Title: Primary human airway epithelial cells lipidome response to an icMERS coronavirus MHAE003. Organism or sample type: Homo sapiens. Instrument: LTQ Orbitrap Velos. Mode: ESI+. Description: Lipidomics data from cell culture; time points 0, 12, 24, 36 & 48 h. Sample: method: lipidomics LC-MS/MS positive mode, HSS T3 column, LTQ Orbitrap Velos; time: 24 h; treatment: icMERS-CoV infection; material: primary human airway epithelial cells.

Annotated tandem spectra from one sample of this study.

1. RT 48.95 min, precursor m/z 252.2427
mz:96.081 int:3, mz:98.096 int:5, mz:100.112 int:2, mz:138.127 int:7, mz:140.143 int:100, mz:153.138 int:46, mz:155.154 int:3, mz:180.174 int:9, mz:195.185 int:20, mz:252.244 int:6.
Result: Likely formula C15H29N3 ([M+H]+, ion C15H30N3+).
Peak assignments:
m/z 252.244 C15H30N3+ precursor
m/z 195.185 C12H23N2+
m/z 180.174 C12H22N+
m/z 153.138 C9H17N2+
m/z 140.143 C9H18N+
m/z 138.127 C9H16N+
m/z 98.096 C6H12N+

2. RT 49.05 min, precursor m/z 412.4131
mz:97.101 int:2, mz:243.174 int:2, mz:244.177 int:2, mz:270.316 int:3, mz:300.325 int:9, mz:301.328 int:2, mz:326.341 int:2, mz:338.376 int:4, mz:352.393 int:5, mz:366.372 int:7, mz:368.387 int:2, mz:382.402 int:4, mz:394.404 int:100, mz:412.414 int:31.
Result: Likely formula C26H53NO2 ([M+H]+, ion C26H54NO2+).
Peak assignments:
m/z 412.414 C26H54NO2+ precursor
m/z 394.404 C26H52NO+
m/z 382.402 C25H52NO+
m/z 366.372 C24H48NO+
m/z 352.393 C24H50N+
m/z 300.325 C19H42NO+

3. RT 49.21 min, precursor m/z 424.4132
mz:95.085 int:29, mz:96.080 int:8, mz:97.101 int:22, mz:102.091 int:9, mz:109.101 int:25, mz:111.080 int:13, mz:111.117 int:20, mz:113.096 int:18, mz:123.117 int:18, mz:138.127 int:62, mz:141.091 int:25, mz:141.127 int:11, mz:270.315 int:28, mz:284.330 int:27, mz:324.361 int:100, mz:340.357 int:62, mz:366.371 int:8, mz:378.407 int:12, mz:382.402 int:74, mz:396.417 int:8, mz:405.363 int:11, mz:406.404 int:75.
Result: Ion formula C27H54NO2+; adduct and structure open.
Peak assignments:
m/z 406.404 C27H52NO+
m/z 396.417 C26H54NO+
m/z 382.402 C25H52NO+
m/z 378.407 C26H52N+
m/z 366.371 C24H48NO+
m/z 340.357 C22H46NO+
m/z 324.361 C22H46N+
m/z 284.330 C19H42N+
m/z 270.315 C18H40N+
m/z 141.127 C9H17O+
m/z 141.091 C8H13O2+
m/z 138.127 C9H16N+
m/z 123.117 C9H15+
m/z 113.096 C7H13O+
m/z 111.117 C8H15+
m/z 111.080 C7H11O+
m/z 109.101 C8H13+
m/z 102.091 C5H12NO+
m/z 97.101 C7H13+
m/z 96.080 C6H10N+
m/z 95.085 C7H11+

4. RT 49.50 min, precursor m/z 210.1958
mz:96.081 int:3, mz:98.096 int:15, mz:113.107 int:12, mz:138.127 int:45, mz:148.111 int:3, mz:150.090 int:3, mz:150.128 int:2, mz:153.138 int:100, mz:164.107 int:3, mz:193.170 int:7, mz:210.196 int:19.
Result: Likely formula C12H23N3 ([M+H]+, ion C12H24N3+).
Peak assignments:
m/z 210.196 C12H24N3+ precursor
m/z 193.170 C12H21N2+
m/z 153.138 C9H17N2+
m/z 138.127 C9H16N+
m/z 113.107 C6H13N2+
m/z 98.096 C6H12N+

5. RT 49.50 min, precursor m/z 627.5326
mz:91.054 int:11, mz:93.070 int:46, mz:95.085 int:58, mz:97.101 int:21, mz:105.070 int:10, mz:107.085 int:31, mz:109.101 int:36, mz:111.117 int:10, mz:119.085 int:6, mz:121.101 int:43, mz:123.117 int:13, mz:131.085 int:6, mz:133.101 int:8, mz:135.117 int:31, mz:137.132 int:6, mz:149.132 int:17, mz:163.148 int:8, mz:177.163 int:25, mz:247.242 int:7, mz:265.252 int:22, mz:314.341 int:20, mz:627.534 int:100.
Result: Likely formula C41H72O5 ([M+H-H2O]+, ion C41H71O4+). Class: Glycerolipids.
Peak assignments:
m/z 627.534 C41H71O4+ precursor
m/z 265.252 C18H33O+
m/z 247.242 C18H31+
m/z 177.163 C13H21+
m/z 163.148 C12H19+
m/z 149.132 C11H17+
m/z 137.132 C10H17+
m/z 135.117 C10H15+
m/z 133.101 C10H13+
m/z 131.085 C10H11+
m/z 123.117 C9H15+
m/z 121.101 C9H13+
m/z 119.085 C9H11+
m/z 111.117 C8H15+
m/z 109.101 C8H13+
m/z 107.085 C8H11+
m/z 105.070 C8H9+
m/z 97.101 C7H13+
m/z 95.085 C7H11+
m/z 93.070 C7H9+
m/z 91.054 C7H7+
